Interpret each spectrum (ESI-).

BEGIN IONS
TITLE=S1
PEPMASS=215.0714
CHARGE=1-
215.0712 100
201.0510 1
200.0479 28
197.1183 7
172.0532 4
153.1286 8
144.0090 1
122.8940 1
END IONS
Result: C13H11O3-; most likely C13H12O3 as [M-H]-. No structure assigned. Confidence 0.98. CE 27.5.
Peak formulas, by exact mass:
  215.0712 C13H11O3- (precursor)
  200.0479 C12H8O3-•
  172.0532 C11H8O2-•

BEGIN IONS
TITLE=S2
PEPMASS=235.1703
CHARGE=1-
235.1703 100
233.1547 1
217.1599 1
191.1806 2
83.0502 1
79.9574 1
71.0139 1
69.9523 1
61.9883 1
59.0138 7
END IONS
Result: The ion is C15H23O2-. Class: Fatty Acyls. Confidence 1.00. CE 27.5.
Peak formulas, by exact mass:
  235.1703 C15H23O2- (precursor)
  217.1599 C15H21O- loss of H2O
  191.1806 C14H23- loss of CO2
  83.0502 C5H7O-
  71.0139 C3H3O2-
  59.0138 C2H3O2-

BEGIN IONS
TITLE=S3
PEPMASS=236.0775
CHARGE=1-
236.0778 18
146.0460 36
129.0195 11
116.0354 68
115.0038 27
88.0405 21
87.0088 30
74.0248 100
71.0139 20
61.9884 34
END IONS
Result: The ion is C8H14NO7-. Confidence 1.00. CE 27.5.
Peak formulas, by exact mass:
  236.0778 C8H14NO7- (precursor)
  146.0460 C5H8NO4- loss of C3H6O3
  129.0195 C5H5O4-
  116.0354 C4H6NO3-
  115.0038 C4H3O4-
  88.0405 C3H6NO2-
  87.0088 C3H3O3-
  74.0248 C2H4NO2-
  71.0139 C3H3O2-

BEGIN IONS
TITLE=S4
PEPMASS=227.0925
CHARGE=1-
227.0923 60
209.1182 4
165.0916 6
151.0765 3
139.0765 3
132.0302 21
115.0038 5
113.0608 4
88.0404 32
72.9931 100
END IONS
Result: C11H15O5-; most likely C11H16O5 as [M-H]-. No structure assigned. Confidence 0.94. CE 27.5.
Peak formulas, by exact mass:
  227.0923 C11H15O5- (precursor)
  165.0916 C10H13O2- loss of CH2O3
  115.0038 C4H3O4-
  72.9931 C2HO3-
Possible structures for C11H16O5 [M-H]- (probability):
  CC1=CC(=O)CC(C)(C)C1(O)C(O)C(=O)O (in silico): 0.15
  something else: 0.85

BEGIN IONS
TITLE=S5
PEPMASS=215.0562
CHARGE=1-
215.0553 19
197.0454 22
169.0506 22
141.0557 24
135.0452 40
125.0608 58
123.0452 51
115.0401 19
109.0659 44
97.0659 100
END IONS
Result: The ion is C9H11O6-. Confidence 1.00. CE 27.5.
Peak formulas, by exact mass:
  215.0553 C9H11O6- (precursor)
  197.0454 C9H9O5- loss of H2O
  169.0506 C8H9O4- loss of CH2O2
  141.0557 C7H9O3- loss of C2H2O3
  135.0452 C8H7O2- loss of CH4O4
  125.0608 C7H9O2- loss of C2H2O4
  123.0452 C7H7O2- loss of C2H4O4
  115.0401 C5H7O3-
  109.0659 C7H9O-
  97.0659 C6H9O-

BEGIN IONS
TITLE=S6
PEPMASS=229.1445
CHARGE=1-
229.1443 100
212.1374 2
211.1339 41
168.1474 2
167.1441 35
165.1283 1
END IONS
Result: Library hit: Dodecanedioic acid; C12H22O4; [M-H]-; O=C(O)CCCCCCCCCCC(=O)O. In shorthand, FA 12:1;O2. The spectrum does not place double bonds or branches. Compound class: Fatty Acyls. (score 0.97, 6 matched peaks). CE 27.5.
Peak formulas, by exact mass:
  229.1443 C12H21O4- (precursor)
  211.1339 C12H19O3- loss of H2O
  167.1441 C11H19O- loss of CH2O3
  165.1283 C11H17O- loss of CH2O2 + H2O

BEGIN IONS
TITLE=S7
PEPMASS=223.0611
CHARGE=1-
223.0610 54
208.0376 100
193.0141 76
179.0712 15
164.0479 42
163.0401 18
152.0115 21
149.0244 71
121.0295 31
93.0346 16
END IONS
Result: The ion is C11H11O5-. Class: Cinnamic acids and derivatives. Confidence 1.00. CE 27.5.
Peak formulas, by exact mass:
  223.0610 C11H11O5- (precursor)
  208.0376 C10H8O5-•
  193.0141 C9H5O5- loss of C2H6
  179.0712 C10H11O3- loss of CO2
  164.0479 C9H8O3-•
  163.0401 C9H7O3- loss of C2H4O2
  152.0115 C7H4O4-•
  149.0244 C8H5O3- loss of C3H6O2
  121.0295 C7H5O2-
  93.0346 C6H5O-

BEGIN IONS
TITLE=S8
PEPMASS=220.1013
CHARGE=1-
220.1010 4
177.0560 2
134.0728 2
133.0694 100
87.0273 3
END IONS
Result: C9H18NO3S-; most likely C9H19NO3S as [M-H]-. No structure assigned. Class: Carboxylic acids and derivatives. Confidence 1.00. CE 27.5.
Peak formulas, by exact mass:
  220.1010 C9H18NO3S- (precursor)
  133.0694 C6H13OS- loss of C3H5NO2

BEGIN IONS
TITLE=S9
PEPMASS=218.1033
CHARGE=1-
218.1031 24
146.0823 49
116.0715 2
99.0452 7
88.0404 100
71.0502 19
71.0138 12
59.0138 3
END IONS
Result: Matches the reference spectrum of pantothenic acid. Formula C9H17NO5, ion [M-H]-, structure CC(C)(CO)C(O)C(=O)NCCC(=O)O. Class: Organooxygen compounds. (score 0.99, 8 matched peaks). CE 27.5.
Peak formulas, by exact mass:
  218.1031 C9H16NO5- (precursor)
  146.0823 C6H12NO3- (piece *NC(=O)C(O)C(C)(C)CO)
  116.0715 C5H10NO2-
  99.0452 C5H7O2-
  88.0404 C3H6NO2-
  71.0502 C4H7O- (piece *C(C)(C)CO)
  71.0138 C3H3O2-
  59.0138 C2H3O2- acetate or sugar cross-ring ion

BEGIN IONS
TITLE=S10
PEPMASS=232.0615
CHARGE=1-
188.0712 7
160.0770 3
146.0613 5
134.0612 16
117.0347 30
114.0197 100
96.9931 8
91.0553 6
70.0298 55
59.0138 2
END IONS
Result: The ion is C12H10NO4-. Class: Carboxylic acids and derivatives. Confidence 0.98. CE 27.5.
Peak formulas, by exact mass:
  188.0712 C11H10NO2- loss of CO2
  146.0613 C9H8NO- loss of C3H2O3
  134.0612 C8H8NO- loss of C4H2O3
  117.0347 C8H5O-
  114.0197 C4H4NO3-
  96.9931 C4HO3-
  91.0553 C7H7-
  70.0298 C3H4NO-

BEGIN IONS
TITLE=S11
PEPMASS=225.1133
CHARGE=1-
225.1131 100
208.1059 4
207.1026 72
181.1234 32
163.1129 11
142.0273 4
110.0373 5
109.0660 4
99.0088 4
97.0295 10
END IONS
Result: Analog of 5-(4-methyl-5-oxo-2H-furan-3-yl)pentanoic acid (CC1=C(CCCCC(=O)O)COC1=O); mass difference +28.0313, +C2H4. (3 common, 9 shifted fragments) That gives C12H18O4 ([M-H]-). The formula is firmer than the structure. CE 27.5.
Peak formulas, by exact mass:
  225.1131 C12H17O4- (precursor)
  207.1026 C12H15O3- loss of H2O
  181.1234 C11H17O2- loss of CO2
  163.1129 C11H15O- loss of CH2O3
  109.0660 C7H9O-
  97.0295 C5H5O2-

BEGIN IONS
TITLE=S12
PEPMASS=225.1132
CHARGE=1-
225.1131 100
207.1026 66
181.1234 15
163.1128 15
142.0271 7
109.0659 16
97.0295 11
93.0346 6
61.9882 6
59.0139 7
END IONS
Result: The ion is C12H17O4-. Confidence 1.00. CE 27.5.
Peak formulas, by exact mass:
  225.1131 C12H17O4- (precursor)
  207.1026 C12H15O3- loss of H2O
  181.1234 C11H17O2- loss of CO2
  163.1128 C11H15O- loss of CH2O3
  142.0271 C6H6O4-•
  109.0659 C7H9O-
  97.0295 C5H5O2-
  93.0346 C6H5O-
  59.0139 C2H3O2-

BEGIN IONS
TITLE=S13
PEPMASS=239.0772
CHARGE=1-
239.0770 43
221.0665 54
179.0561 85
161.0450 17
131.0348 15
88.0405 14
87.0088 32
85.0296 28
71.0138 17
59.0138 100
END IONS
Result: The ion is C8H15O8-. Confidence 0.99. CE 27.5.
Peak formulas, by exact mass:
  239.0770 C8H15O8- (precursor)
  221.0665 C8H13O7- loss of H2O
  179.0561 C6H11O6- loss of C2H4O2
  161.0450 C6H9O5- loss of C2H6O3
  131.0348 C5H7O4-
  87.0088 C3H3O3-
  85.0296 C4H5O2-
  71.0138 C3H3O2-
  59.0138 C2H3O2-

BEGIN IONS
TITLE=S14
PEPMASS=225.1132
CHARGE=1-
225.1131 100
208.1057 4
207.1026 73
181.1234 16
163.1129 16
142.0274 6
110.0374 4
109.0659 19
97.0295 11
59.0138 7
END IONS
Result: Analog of 5-(4-methyl-5-oxo-2H-furan-3-yl)pentanoic acid (CC1=C(CCCCC(=O)O)COC1=O); mass difference +28.0313, +C2H4. 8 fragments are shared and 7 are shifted. Formula C12H18O4, [M-H]-. Treat the relationship as a lead only. CE 27.5.
Peak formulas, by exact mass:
  225.1131 C12H17O4- (precursor)
  207.1026 C12H15O3- loss of H2O
  181.1234 C11H17O2- loss of CO2
  163.1129 C11H15O- loss of CH2O3
  109.0659 C7H9O-
  97.0295 C5H5O2-
  59.0138 C2H3O2-

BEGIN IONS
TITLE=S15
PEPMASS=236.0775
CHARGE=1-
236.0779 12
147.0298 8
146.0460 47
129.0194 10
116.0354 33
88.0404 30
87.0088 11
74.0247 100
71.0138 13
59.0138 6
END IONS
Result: C8H14NO7-; most likely C8H15NO7 as [M-H]-. No structure assigned. Confidence 0.99. CE 27.5.
Peak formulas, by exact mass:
  236.0779 C8H14NO7- (precursor)
  147.0298 C5H7O5- loss of C3H7NO2
  146.0460 C5H8NO4- loss of C3H6O3
  129.0194 C5H5O4-
  116.0354 C4H6NO3-
  88.0404 C3H6NO2-
  87.0088 C3H3O3-
  74.0247 C2H4NO2-
  71.0138 C3H3O2-
  59.0138 C2H3O2-

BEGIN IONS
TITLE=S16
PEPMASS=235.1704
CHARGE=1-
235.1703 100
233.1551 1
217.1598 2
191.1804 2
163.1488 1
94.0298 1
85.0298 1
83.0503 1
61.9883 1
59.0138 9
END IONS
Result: The ion is C15H23O2-. Class: Fatty Acyls. Confidence 1.00. CE 27.5.
Peak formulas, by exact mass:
  235.1703 C15H23O2- (precursor)
  217.1598 C15H21O- loss of H2O
  191.1804 C14H23- loss of CO2
  163.1488 C12H19- loss of C3H4O2
  85.0298 C4H5O2-
  83.0503 C5H7O-
  59.0138 C2H3O2-

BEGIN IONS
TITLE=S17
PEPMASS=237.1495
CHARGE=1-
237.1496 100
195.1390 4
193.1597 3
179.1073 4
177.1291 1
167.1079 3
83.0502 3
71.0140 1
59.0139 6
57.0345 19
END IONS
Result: The ion is C14H21O3-. Confidence 1.00. CE 27.5.
Peak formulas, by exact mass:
  237.1496 C14H21O3- (precursor)
  195.1390 C12H19O2- loss of C2H2O
  193.1597 C13H21O- loss of CO2
  179.1073 C11H15O2- loss of C3H6O
  177.1291 C12H17O- loss of C2H4O2
  167.1079 C10H15O2- loss of C4H6O
  83.0502 C5H7O-
  71.0140 C3H3O2-
  59.0139 C2H3O2-
  57.0345 C3H5O-

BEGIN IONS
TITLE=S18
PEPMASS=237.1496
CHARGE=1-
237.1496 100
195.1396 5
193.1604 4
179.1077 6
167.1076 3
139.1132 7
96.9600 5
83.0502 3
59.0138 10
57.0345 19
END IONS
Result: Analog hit: FA 18:4;O | [M-H]- | delta -54.0470 | -C4H6. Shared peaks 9, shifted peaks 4. So [M-H]- of C14H22O3. The formula is firmer than the structure. CE 27.5.
Peak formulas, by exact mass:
  237.1496 C14H21O3- (precursor)
  195.1396 C12H19O2- loss of C2H2O
  193.1604 C13H21O- loss of CO2
  179.1077 C11H15O2- loss of C3H6O
  167.1076 C10H15O2- loss of C4H6O
  83.0502 C5H7O-
  59.0138 C2H3O2-
  57.0345 C3H5O-

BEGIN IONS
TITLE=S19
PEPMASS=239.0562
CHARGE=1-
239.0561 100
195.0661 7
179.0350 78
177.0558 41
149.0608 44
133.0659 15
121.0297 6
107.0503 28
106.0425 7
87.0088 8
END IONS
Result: Eucomic acid, C11H12O6, [M-H]-, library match (level 2). SMILES O=C(O)CC(O)(Cc1ccc(O)cc1)C(=O)O No standard was run, so an isomer is possible. Compound class: Phenylpropanoids and polyketides / Phenylpropanoic acids. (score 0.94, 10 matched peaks). CE 27.5.
Peak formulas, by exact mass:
  239.0561 C11H11O6- (precursor)
  195.0661 C10H11O4- loss of CO2
  179.0350 C9H7O4- (piece *C(O)(Cc1ccc(O)cc1)C(=O)O)
  177.0558 C10H9O3- loss of CH2O3
  149.0608 C9H9O2- loss of C2H2O4
  133.0659 C9H9O-
  121.0297 C7H5O2-
  107.0503 C7H7O- (piece *Cc1ccc(O)cc1)
  87.0088 C3H3O3-

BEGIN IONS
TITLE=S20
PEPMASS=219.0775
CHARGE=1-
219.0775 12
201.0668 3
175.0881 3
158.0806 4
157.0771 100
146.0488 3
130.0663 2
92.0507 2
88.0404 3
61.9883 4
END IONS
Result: C11H11N2O3-; most likely C11H12N2O3 as [M-H]-. No structure assigned. Confidence 0.98. CE 27.5.
Peak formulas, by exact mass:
  219.0775 C11H11N2O3- (precursor)
  157.0771 C10H9N2- loss of CH2O3
Possible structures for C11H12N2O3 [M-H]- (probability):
  O=C(O)C1CC2(O)c3ccccc3NC2N1: 0.30
  Oxindolylalanine, NC(CC1C(=O)Nc2ccccc21)C(=O)O: 0.20
  O=C(O)C1CC2c3ccccc3NOC2N1: 0.06
  something else: 0.44

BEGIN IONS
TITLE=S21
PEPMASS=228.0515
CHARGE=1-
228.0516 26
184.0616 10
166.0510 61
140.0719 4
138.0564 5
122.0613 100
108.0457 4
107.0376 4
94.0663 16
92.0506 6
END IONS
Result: C9H10NO6-; most likely C9H11NO6 as [M-H]-. No structure assigned. Class: Carboxylic acids and derivatives. Confidence 0.99. CE 27.5.
Peak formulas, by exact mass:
  228.0516 C9H10NO6- (precursor)
  184.0616 C8H10NO4- loss of CO2
  166.0510 C8H8NO3- loss of CH2O3
  140.0719 C7H10NO2- loss of C2O4
  138.0564 C7H8NO2- loss of C2H2O4
  122.0613 C7H8NO-
  94.0663 C6H8N-
  92.0506 C6H6N-
Possible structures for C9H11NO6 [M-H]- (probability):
  2-aminobicyclo[3.1.0]hexane-2,4,6-tricarboxylic acid, NC1(C(=O)O)CC(C(=O)O)C2C(C(=O)O)C21: 0.16
  5-(L-alanin-3-yl)-2-hydroxy-cis,cis-muconate 6-semialdehyde, NC(CC(C=O)=CC=C(O)C(=O)O)C(=O)O: 0.05
  4-(L-alanin-3-yl)-2-hydroxy-cis,cis-muconate 6-semialdehyde, NC(CC(=CC=O)C=C(O)C(=O)O)C(=O)O: 0.03
  something else: 0.76

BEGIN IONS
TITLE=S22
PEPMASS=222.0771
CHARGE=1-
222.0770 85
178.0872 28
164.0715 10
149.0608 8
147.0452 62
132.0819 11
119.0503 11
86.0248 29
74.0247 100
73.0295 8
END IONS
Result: The ion is C11H12NO4-. Class: Carboxylic acids and derivatives. Confidence 1.00. CE 27.5.
Peak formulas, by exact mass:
  222.0770 C11H12NO4- (precursor)
  178.0872 C10H12NO2- loss of CO2
  164.0715 C9H10NO2- loss of C2H2O2
  149.0608 C9H9O2- loss of C2H3NO2
  147.0452 C9H7O2- loss of C2H5NO2
  132.0819 C9H10N- loss of C2H2O4
  119.0503 C8H7O-
  86.0248 C3H4NO2-
  74.0247 C2H4NO2-
  73.0295 C3H5O2-

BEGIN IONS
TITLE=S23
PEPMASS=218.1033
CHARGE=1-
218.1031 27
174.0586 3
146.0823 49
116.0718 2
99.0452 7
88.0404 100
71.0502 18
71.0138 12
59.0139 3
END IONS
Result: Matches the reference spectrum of pantothenic acid. Formula C9H17NO5, ion [M-H]-, structure CC(C)(CO)C(O)C(=O)NCCC(=O)O. Class: Organic oxygen compounds > Organooxygen compounds. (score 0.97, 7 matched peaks). CE 27.5.
Peak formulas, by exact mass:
  218.1031 C9H16NO5- (precursor)
  146.0823 C6H12NO3- (piece *NC(=O)C(O)C(C)(C)CO)
  116.0718 C5H10NO2-
  99.0452 C5H7O2-
  88.0404 C3H6NO2-
  71.0502 C4H7O- (piece *C(C)(C)CO)
  71.0138 C3H3O2-
  59.0139 C2H3O2- acetate or sugar cross-ring ion

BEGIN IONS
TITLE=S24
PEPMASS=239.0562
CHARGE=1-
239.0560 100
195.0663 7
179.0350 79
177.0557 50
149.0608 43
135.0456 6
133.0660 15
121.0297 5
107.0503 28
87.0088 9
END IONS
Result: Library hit: Eucomic acid; C11H12O6; [M-H]-; c1cc(CC(O)(CC(=O)O)C(=O)O)ccc1O. Compound class: Phenylpropanoids and polyketides / Phenylpropanoic acids. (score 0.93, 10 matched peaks). CE 27.5.
Peak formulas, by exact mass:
  239.0560 C11H11O6- (precursor)
  195.0663 C10H11O4- loss of CO2
  179.0350 C9H7O4- (piece *C(O)(Cc1ccc(O)cc1)C(=O)O)
  177.0557 C10H9O3- loss of CH2O3
  149.0608 C9H9O2- loss of C2H2O4
  135.0456 C8H7O2-
  133.0660 C9H9O-
  121.0297 C7H5O2-
  107.0503 C7H7O- (piece *Cc1ccc(O)cc1)
  87.0088 C3H3O3-

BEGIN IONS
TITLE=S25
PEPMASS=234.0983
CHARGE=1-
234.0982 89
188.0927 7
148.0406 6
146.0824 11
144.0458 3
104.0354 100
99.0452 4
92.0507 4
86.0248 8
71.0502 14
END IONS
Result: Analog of Hopantenic acid (CC(C)(CO)C(O)C(=O)NCCCC(=O)O); mass difference +1.9793, +O -CH2. (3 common, 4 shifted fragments) Ion C9H16NO6-, neutral C9H17NO6. The link is tentative. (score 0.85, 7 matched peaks). CE 27.5.
Peak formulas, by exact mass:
  234.0982 C9H16NO6- (precursor)
  146.0824 C6H12NO3- loss of C3H4O3
  104.0354 C3H6NO3-
  99.0452 C5H7O2-
  86.0248 C3H4NO2-
  71.0502 C4H7O-

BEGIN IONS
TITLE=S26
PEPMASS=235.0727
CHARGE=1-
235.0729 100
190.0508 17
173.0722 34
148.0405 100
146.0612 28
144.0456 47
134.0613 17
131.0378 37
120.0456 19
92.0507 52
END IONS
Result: C11H11N2O4-; most likely C11H12N2O4 as [M-H]-. No structure assigned. Confidence 0.99. CE 27.5.
Peak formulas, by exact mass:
  235.0729 C11H11N2O4- (precursor)
  190.0508 C10H8NO3- loss of CH3NO
  173.0722 C10H9N2O- loss of CH2O3
  148.0405 C8H6NO2- loss of C3H5NO2
  146.0612 C9H8NO- loss of C2H3NO3
  144.0456 C9H6NO- loss of C2H5NO3
  134.0613 C8H8NO-
  131.0378 C8H5NO-•
  120.0456 C7H6NO-
  92.0507 C6H6N-

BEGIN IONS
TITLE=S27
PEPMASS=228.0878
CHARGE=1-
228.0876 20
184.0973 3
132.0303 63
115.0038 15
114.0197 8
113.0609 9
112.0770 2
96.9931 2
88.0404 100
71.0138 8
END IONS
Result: C10H14NO5-; most likely C10H15NO5 as [M-H]-. No structure assigned. Class: Carboxylic acids and derivatives. Confidence 1.00. CE 27.5.
Peak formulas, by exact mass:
  228.0876 C10H14NO5- (precursor)
  132.0303 C4H6NO4- loss of C6H8O
  115.0038 C4H3O4-
  114.0197 C4H4NO3-
  113.0609 C6H9O2-
  88.0404 C3H6NO2-
  71.0138 C3H3O2-
Possible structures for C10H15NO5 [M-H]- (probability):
  CCC=CCC(=O)NC(CC(=O)O)C(=O)O (in silico): 0.16
  CC(C)=CCC(=O)NC(CC(=O)O)C(=O)O (in silico): 0.04
  something else: 0.80

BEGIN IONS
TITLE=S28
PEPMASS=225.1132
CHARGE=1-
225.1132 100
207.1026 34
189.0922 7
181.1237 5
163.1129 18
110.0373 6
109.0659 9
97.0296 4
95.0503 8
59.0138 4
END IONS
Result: The ion is C12H17O4-. Confidence 1.00. CE 27.5.
Peak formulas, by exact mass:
  225.1132 C12H17O4- (precursor)
  207.1026 C12H15O3- loss of H2O
  189.0922 C12H13O2- loss of 2 H2O
  181.1237 C11H17O2- loss of CO2
  163.1129 C11H15O- loss of CH2O3
  110.0373 C6H6O2-•
  109.0659 C7H9O-
  97.0296 C5H5O2-
  95.0503 C6H7O-
  59.0138 C2H3O2-

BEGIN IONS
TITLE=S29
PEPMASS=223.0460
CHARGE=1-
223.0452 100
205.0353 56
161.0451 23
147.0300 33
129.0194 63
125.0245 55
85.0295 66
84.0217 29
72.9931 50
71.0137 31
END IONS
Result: C7H11O8-; most likely C7H12O8 as [M-H]-. No structure assigned. Class: Organooxygen compounds. Confidence 0.92. CE 27.5.
Peak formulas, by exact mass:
  223.0452 C7H11O8- (precursor)
  205.0353 C7H9O7- loss of H2O
  161.0451 C6H9O5- loss of CH2O3
  147.0300 C5H7O5- loss of C2H4O3
  129.0194 C5H5O4- loss of C2H6O4
  125.0245 C6H5O3- loss of CH6O5
  85.0295 C4H5O2-
  72.9931 C2HO3-
  71.0137 C3H3O2-
Possible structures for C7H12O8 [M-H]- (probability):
  2,3,5-trihydroxy-4-methoxyhexanedioic acid, COC(C(O)C(=O)O)C(O)C(O)C(=O)O: 0.40
  2,3,5,6-tetrahydroxyheptanedioic acid, O=C(O)C(O)C(O)CC(O)C(O)C(=O)O: 0.05
  2,3,4,5-tetrahydroxy-3-methylhexanedioic acid, CC(O)(C(O)C(=O)O)C(O)C(O)C(=O)O: 0.04
  2,3,4,5-tetrahydroxy-2-methylhexanedioic acid, CC(O)(C(=O)O)C(O)C(O)C(O)C(=O)O: 0.03
  something else: 0.48

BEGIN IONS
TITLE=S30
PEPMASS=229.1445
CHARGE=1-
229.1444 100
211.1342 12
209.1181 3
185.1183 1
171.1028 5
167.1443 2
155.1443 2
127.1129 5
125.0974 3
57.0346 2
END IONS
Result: The ion is C12H21O4-. Confidence 1.00. CE 27.5.
Peak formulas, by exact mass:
  229.1444 C12H21O4- (precursor)
  211.1342 C12H19O3- loss of H2O
  185.1183 C10H17O3- loss of C2H4O
  171.1028 C9H15O3- loss of C3H6O
  167.1443 C11H19O- loss of CH2O3
  155.1443 C10H19O- loss of C2H2O3
  127.1129 C8H15O-
  125.0974 C8H13O-
  57.0346 C3H5O-

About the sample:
Organism listed for the study: Pterocarpus macrocarpus
Mass spectrometer: Q Exactive
Data set: Reference metabolome of Pterocarpus macrocarpus, several tissues, redundant spectra removed
